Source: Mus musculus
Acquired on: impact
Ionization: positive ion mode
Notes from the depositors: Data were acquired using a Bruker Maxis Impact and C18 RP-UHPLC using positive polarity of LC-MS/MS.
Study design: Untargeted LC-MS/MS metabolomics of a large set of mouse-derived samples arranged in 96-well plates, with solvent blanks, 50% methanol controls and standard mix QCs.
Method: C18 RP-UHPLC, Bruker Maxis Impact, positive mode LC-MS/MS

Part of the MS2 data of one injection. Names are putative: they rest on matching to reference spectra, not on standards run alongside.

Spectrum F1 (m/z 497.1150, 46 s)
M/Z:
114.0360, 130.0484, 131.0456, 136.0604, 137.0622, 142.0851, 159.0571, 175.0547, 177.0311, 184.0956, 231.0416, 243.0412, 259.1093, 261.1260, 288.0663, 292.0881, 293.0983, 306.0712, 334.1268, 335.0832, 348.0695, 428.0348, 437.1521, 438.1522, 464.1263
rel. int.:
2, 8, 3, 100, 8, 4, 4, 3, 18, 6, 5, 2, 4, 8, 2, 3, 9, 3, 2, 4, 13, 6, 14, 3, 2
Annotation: No confident match or formula.

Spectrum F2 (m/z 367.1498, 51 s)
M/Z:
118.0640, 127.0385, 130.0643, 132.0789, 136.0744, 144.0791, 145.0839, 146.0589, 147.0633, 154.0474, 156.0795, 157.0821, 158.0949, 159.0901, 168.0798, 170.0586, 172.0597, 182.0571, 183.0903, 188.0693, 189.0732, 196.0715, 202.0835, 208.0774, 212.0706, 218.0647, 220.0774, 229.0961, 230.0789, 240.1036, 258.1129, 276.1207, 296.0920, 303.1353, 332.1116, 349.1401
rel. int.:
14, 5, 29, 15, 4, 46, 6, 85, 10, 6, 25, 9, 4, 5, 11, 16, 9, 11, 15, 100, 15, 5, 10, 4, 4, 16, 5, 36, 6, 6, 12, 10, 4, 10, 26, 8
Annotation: [M+H]+ of 1-beta-D-Glucopyranosyl-L-tryptophan (C17H22N2O7); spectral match. OC1C(O)C(CO)OC(n2cc(CC(N)C(=O)O)c3ccccc32)C1O. Class: Nucleosides, nucleotides, and analogues / Nucleoside and nucleotide analogues.
Assigned peaks: 332.1116 = C17H18NO6+ (loss of H2O + NH3); 276.1207 = C15H18NO4+ (loss of C2H5NO3); 230.0789 = C13H12NO3+; 229.0961 = C13H13N2O2+; 218.0647 = C8H12NO6+; 202.0835 = C12H12NO2+; 188.0693 = C11H10NO2+; 183.0903 = C12H11N2+; 182.0571 = C12H8NO+; 172.0597 = C7H10NO4+; 170.0586 = C11H8NO+; 168.0798 = C12H10N+; 159.0901 = C10H11N2+ tryptophan immonium; 158.0949 = C11H12N+; 156.0795 = C11H10N+; 154.0474 = C7H8NO3+; 146.0589 = C9H8NO+; 144.0791 = C10H10N+; 132.0789 = C9H10N+; 130.0643 = C9H8N+ indolylmethyl (quinolinium); 118.0640 = C8H8N+

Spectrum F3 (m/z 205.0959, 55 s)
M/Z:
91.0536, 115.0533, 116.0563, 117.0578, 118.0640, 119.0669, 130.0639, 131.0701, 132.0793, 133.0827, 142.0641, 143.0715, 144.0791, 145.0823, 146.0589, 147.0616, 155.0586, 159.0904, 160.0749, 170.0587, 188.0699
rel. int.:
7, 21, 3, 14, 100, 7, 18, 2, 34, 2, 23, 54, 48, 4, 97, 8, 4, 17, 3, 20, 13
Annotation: Level 2: Tryptophan | C11H12N2O2 | [M+H]+ | NC(Cc1c[nH]c2ccccc12)C(=O)O. Belongs to Indoles and derivatives.
Assigned peaks: 188.0699 = C11H10NO2+ (loss of NH3); 170.0587 = C11H8NO+ (loss of H2O + NH3); 159.0904 = C10H11N2+ tryptophan immonium; 146.0589 = C9H8NO+ (loss of C2H5NO); 144.0791 = C10H10N+ (loss of CH3NO2); 142.0641 = C10H8N+ (loss of CH5NO2); 132.0793 = C9H10N+ (*Cc1c[nH]c2ccccc12); 130.0639 = C9H8N+ indolylmethyl (quinolinium); 118.0640 = C8H8N+ (*c1c[nH]c2ccccc12); 115.0533 = C9H7+ (loss of C2H6N2O2); 91.0536 = C7H7+

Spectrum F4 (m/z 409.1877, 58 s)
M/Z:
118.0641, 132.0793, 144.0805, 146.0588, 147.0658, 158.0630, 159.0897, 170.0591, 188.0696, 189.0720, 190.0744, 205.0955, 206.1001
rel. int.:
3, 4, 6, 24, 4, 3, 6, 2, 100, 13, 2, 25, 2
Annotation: The ion is C22H25N4O4+. Class: Indoles and derivatives. Confidence 0.99.
Assigned peaks: 205.0955 = C11H13N2O2+; 188.0696 = C11H10NO2+; 159.0897 = C10H11N2+; 146.0588 = C9H8NO+; 144.0805 = C10H10N+
Possible structures for C11H12N2O2 [2M+H]+ (probability): Tryptophan, NC(Cc1c[nH]c2ccccc12)C(=O)O 30%; not listed 70%

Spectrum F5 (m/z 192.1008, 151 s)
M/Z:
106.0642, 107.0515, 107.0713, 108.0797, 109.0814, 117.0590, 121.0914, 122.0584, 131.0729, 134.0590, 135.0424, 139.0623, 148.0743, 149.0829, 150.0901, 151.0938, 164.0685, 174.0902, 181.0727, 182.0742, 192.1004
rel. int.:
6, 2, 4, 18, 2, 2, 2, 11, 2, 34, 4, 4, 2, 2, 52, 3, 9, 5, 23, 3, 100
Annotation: The ion is C11H14NO2+. Class: Pyridines and derivatives. Confidence 1.00.
Assigned peaks: 192.1004 = C11H14NO2+ precursor; 174.0902 = C11H12NO+ (loss of H2O); 164.0685 = C9H10NO2+ (loss of C2H4); 150.0901 = C9H12NO+ (loss of C2H2O); 135.0424 = C8H7O2+ (loss of C3H7N); 134.0590 = C8H8NO+ (loss of C3H6O); 122.0584 = C7H8NO+ (loss of C4H6O); 108.0797 = C7H10N+ (loss of C4H4O2); 106.0642 = C7H8N+ (loss of C4H6O2)

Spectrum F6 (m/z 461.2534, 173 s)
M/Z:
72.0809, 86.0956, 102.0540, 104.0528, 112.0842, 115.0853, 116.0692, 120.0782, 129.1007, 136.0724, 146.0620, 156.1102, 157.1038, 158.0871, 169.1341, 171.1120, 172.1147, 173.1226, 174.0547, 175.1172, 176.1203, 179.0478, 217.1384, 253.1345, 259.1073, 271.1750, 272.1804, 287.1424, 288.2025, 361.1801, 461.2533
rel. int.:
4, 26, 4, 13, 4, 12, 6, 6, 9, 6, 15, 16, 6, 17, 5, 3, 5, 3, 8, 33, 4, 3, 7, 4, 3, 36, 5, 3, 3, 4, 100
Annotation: C19H37N6O5S+; most likely C19H36N6O5S as [M+H]+. No structure assigned. Confidence 0.93.
Assigned peaks: 461.2533 = C19H37N6O5S+ precursor; 361.1801 = C17H25N6OS+; 271.1750 = C12H23N4O3+; 253.1345 = C13H21N2OS+; 217.1384 = C7H17N6O2+; 175.1172 = C6H15N4O2+; 174.0547 = C10H8NO2+; 172.1147 = C9H18NS+; 171.1120 = C8H15N2O2+; 157.1038 = C9H17S+; 146.0620 = C6H12NOS+; 129.1007 = C6H13N2O+; 116.0692 = C5H10NO2+; 115.0853 = C5H11N2O+; 104.0528 = C4H10NS+; 102.0540 = C4H8NO2+; 86.0956 = C5H12N+; 72.0809 = C4H10N+

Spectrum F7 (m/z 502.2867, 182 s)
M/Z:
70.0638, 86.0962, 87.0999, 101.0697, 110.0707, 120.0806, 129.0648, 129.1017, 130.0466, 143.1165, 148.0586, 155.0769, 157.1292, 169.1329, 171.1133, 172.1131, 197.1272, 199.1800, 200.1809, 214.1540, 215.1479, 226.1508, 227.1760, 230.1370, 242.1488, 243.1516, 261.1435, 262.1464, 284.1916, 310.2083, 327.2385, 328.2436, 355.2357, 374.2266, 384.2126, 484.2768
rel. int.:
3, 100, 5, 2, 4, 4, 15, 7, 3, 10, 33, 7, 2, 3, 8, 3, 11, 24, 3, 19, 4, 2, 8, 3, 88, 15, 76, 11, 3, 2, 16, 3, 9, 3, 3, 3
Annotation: C22H40N5O8+; most likely C22H39N5O8 as [M+H]+. No structure assigned. Class: Polypeptides. Confidence 0.99.
Assigned peaks: 261.1435 = C11H21N2O5+; 242.1488 = C11H20N3O3+; 227.1760 = C17H23+; 214.1540 = C10H20N3O2+; 199.1800 = C11H23N2O+; 197.1272 = C10H17N2O2+; 148.0586 = C5H10NO4+; 143.1165 = C7H15N2O+; 129.1017 = C6H13N2O+; 129.0648 = C5H9N2O2+; 110.0707 = C5H8N3+; 86.0962 = C5H12N+

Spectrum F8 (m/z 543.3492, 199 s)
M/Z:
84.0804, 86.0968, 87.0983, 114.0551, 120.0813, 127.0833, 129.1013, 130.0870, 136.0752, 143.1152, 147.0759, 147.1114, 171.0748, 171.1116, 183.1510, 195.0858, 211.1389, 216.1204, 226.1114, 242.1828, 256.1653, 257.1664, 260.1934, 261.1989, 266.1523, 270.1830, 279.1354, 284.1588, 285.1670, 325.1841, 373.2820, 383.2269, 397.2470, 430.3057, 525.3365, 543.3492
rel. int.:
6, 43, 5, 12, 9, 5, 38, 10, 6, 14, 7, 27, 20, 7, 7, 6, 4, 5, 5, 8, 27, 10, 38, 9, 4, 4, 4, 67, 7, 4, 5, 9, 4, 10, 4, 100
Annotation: C25H47N6O7+; most likely C25H46N6O7 as [M+H]+. No structure assigned. Class: Polypeptides. Confidence 0.95.
Assigned peaks: 543.3492 = C25H47N6O7+ precursor; 525.3365 = C25H45N6O6+ (loss of H2O); 373.2820 = C23H37N2O2+; 325.1841 = C15H25N4O4+; 284.1588 = C13H22N3O4+; 279.1354 = C19H19O2+; 270.1830 = C18H24NO+; 266.1523 = C18H20NO+; 226.1114 = C5H16N5O5+; 216.1204 = C10H18NO4+; 211.1389 = C6H19N4O4+; 171.1116 = C8H15N2O2+; 171.0748 = C7H11N2O3+; 147.1114 = C6H15N2O2+; 147.0759 = C5H11N2O3+; 136.0752 = C8H10NO+; 129.1013 = C6H13N2O+; 114.0551 = C5H8NO2+; 86.0968 = C5H12N+; 84.0804 = C5H10N+

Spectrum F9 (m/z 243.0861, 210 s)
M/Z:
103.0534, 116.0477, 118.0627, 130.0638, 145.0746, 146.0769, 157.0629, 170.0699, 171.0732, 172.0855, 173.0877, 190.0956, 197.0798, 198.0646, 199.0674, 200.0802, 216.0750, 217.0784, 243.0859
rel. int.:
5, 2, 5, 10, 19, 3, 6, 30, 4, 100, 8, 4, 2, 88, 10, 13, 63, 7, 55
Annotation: Level 2: lumichrome | C12H10N4O2 | [M+H]+ | Cc1cc2nc3[nH]c(=O)[nH]c(=O)c3nc2cc1C No standard was run, so an isomer is possible. Compound class: Organoheterocyclic compounds > Pteridines and derivatives.
Assigned peaks: 243.0859 = C12H11N4O2+ precursor; 216.0750 = C11H10N3O2+ (loss of HCN); 200.0802 = C11H10N3O+ (loss of HNCO); 198.0646 = C11H8N3O+ (loss of CH3NO); 197.0798 = C11H9N4+ (loss of CH2O2); 172.0855 = C10H10N3+ (loss of C2HNO2); 170.0699 = C10H8N3+ (loss of C2H3NO2); 145.0746 = C9H9N2+ (loss of C3H2N2O2); 130.0638 = C9H8N+; 103.0534 = C8H7+

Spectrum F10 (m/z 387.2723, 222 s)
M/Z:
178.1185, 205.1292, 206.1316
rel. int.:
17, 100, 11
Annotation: The ion is C20H36N4NaO2+. Confidence 0.98.
Assigned peaks: 205.1292 = C10H18N2NaO+; 178.1185 = C9H17NNaO+

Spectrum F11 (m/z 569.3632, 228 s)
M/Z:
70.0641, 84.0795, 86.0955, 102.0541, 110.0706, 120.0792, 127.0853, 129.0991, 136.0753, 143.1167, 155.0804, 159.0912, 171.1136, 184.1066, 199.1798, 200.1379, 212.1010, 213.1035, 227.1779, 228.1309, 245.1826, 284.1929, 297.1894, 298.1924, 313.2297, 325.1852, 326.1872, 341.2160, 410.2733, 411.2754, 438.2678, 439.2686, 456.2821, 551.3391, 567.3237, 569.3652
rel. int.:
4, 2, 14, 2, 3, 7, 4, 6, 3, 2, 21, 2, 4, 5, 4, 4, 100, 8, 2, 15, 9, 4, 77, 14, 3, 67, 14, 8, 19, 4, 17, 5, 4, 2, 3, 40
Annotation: C27H49N6O7+; most likely C27H48N6O7 as [M+H]+. No structure assigned. Class: Polypeptides. Confidence 0.95.
Assigned peaks: 569.3652 = C27H49N6O7+ precursor; 341.2160 = C16H29N4O4+; 325.1852 = C15H25N4O4+; 212.1010 = C9H14N3O3+; 184.1066 = C8H14N3O2+; 155.0804 = C7H11N2O2+; 120.0792 = C8H10N+; 86.0955 = C5H12N+

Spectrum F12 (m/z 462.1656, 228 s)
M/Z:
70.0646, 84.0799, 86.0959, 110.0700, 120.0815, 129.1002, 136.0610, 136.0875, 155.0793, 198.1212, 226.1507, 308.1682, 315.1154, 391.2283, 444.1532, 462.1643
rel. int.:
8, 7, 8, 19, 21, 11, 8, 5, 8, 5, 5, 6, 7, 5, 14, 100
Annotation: Formula only (level 4): ion C23H21FN7O3+; adduct uncertain.
Assigned peaks: 462.1643 = C23H21FN7O3+ precursor; 444.1532 = C23H19FN7O2+ (loss of H2O); 155.0793 = C7H11N2O2+; 136.0875 = C4H11FN3O+; 129.1002 = C6H13N2O+; 120.0815 = C5H11FNO+; 110.0700 = C5H8N3+; 86.0959 = C5H12N+; 84.0799 = C5H10N+; 70.0646 = C4H8N+

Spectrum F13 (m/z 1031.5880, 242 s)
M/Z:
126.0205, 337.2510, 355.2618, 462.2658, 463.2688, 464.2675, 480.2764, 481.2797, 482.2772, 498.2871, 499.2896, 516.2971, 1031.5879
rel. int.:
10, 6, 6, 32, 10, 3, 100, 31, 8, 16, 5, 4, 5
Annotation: The ion is C52H91N2O14S2+. Confidence 1.00.
Assigned peaks: 1031.5879 = C52H91N2O14S2+ precursor; 126.0205 = C2H8NO3S+
Possible structures for C26H45NO7S [2M+H]+ (probability): taurohyocholic acid, CC(CCC(=O)NCCS(=O)(=O)O)C1CCC2C3C(O)C(O)C4CC(O)CCC4(C)C3CCC12C 30%; not listed 70%

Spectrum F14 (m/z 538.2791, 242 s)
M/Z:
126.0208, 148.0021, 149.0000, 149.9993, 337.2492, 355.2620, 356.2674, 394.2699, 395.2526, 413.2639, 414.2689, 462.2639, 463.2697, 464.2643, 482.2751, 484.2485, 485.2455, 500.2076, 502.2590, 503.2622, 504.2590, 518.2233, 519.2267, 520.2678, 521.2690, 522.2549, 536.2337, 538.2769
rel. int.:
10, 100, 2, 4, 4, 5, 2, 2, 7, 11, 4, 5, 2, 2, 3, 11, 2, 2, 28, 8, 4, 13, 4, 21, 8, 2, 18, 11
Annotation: C26H45NNaO7S+; most likely C26H45NO7S as [M+Na]+. No structure assigned. Class: Steroids and steroid derivatives. Confidence 0.99.
Assigned peaks: 538.2769 = C26H45NNaO7S+ precursor; 520.2678 = C26H43NNaO6S+ (loss of H2O); 126.0208 = C2H8NO3S+
Possible structures for C26H45NO7S [M+Na]+ (probability): taurohyocholic acid, CC(CCC(=O)NCCS(=O)(=O)O)C1CCC2C3C(O)C(O)C4CC(O)CCC4(C)C3CCC12C 30%; CC(CCC(=O)NCCS(=O)(=O)O)C1CCC2C3C(O)CC4CC(O)CCC4(C)C3C(O)CC12C 4%; CC(CCC(=O)NCCS(=O)(=O)O)C1CCC2C3CC(O)C4CC(O)CCC4(C)C3CC(O)C12C 4%; not listed 62%

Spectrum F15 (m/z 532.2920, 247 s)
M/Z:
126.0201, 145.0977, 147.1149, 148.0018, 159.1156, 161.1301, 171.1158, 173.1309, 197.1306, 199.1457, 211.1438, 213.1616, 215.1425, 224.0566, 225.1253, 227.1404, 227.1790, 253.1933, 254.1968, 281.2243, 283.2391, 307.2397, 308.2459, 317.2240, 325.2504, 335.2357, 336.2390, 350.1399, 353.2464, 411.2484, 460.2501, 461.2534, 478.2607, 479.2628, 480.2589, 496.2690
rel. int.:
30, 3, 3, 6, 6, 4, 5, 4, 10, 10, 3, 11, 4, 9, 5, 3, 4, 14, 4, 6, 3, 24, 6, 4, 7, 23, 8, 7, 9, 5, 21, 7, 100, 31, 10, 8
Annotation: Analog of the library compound (CC(CCC(O)C(C)C(=O)NCCS(=O)(=O)O)C1CCC2C3C(O)CC4CC(O)CCC4(C)C3CC(O)C12C); mass difference -42.0470, -C3H6. That gives C26H45NO8S ([M+H]+). The scaffold is a hypothesis.
Assigned peaks: 496.2690 = C26H42NO6S+ (loss of 2 H2O); 480.2589 = C22H42NO8S+ (loss of C4H4); 478.2607 = C26H40NO5S+ (loss of 3 H2O); 460.2501 = C26H38NO4S+ (loss of H8O4); 307.2397 = C23H31+; 281.2243 = C21H29+; 253.1933 = C19H25+; 225.1253 = C16H17O+; 213.1616 = C16H21+; 199.1457 = C15H19+; 197.1306 = C15H17+; 173.1309 = C13H17+; 171.1158 = C13H15+; 161.1301 = C12H17+; 159.1156 = C12H15+; 147.1149 = C11H15+; 126.0201 = C2H8NO3S+

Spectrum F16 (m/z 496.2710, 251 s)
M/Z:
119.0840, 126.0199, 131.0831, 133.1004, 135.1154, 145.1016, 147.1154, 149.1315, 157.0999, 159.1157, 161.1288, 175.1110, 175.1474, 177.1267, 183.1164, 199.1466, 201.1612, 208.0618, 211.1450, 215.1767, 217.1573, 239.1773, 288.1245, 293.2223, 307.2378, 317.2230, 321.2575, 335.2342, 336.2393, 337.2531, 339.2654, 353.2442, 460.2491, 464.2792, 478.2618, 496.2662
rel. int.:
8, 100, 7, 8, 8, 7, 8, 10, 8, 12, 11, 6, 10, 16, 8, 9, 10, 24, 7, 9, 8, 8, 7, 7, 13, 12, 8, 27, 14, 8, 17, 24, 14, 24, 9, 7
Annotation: Level 3: related to the [M+H-H2O]+ ion of taurohyocholic acid, CC(CCC(=O)NCCS(=O)(=O)O)C1CCC2C3C(O)C(O)C4CC(O)CCC4(C)C3CCC12C, with -H2 (-2.0157 Da). That gives C26H42NO6S+. Treat the relationship as a lead only.
Assigned peaks: 496.2662 = C26H42NO6S+ precursor; 478.2618 = C26H40NO5S+ (loss of H2O); 460.2491 = C26H38NO4S+ (loss of 2 H2O); 353.2442 = C24H33O2+; 335.2342 = C24H31O+; 317.2230 = C24H29+; 307.2378 = C23H31+; 293.2223 = C22H29+; 239.1773 = C18H23+; 211.1450 = C16H19+; 208.0618 = C7H14NO4S+; 201.1612 = C15H21+; 199.1466 = C15H19+; 183.1164 = C14H15+; 177.1267 = C12H17O+; 175.1474 = C13H19+; 175.1110 = C12H15O+; 159.1157 = C12H15+; 157.0999 = C12H13+; 149.1315 = C11H17+; 147.1154 = C11H15+; 135.1154 = C10H15+; 133.1004 = C10H13+; 131.0831 = C10H11+; 126.0199 = C2H8NO3S+

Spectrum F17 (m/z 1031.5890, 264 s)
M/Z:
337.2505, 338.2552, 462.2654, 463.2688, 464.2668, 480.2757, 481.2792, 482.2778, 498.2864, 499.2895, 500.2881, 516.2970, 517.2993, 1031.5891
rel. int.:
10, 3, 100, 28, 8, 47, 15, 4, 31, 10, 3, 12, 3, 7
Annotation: The ion is C52H91N2O14S2+. Class: Steroids and steroid derivatives. Confidence 1.00.

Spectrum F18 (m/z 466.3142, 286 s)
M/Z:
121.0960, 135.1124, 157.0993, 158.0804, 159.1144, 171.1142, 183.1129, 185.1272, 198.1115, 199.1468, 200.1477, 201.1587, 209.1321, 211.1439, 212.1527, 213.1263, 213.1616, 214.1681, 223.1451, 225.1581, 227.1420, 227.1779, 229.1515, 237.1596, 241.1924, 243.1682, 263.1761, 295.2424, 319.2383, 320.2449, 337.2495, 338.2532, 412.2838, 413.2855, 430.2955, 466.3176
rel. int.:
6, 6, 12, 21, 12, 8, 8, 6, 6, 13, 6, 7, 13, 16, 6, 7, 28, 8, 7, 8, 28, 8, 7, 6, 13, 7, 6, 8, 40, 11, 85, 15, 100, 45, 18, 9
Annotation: Formula C26H43NO6, ion [M+H]+. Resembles glycocholic acid (CC(CCC(=O)NCC(=O)O)C1CCC2C3C(O)CC4CC(O)CCC4(C)C3CC(O)C12C) but not peak for peak; possibly an isomer. Ambiguous: glycohyocholic acid (CC(CCC(=O)NCC(=O)O)C1CCC2C3C(O)C(O)C4CC(O)CCC4(C)C3CCC12C) fits too.
Assigned peaks: 466.3176 = C26H44NO6+ precursor; 412.2838 = C26H38NO3+ (loss of 3 H2O); 337.2495 = C24H33O+; 319.2383 = C24H31+; 241.1924 = C18H25+; 227.1779 = C17H23+; 227.1420 = C16H19O+; 223.1451 = C17H19+; 213.1616 = C16H21+; 209.1321 = C16H17+; 199.1468 = C15H19+; 198.1115 = C10H16NO3+; 171.1142 = C13H15+; 159.1144 = C12H15+; 158.0804 = C7H12NO3+; 157.0993 = C12H13+
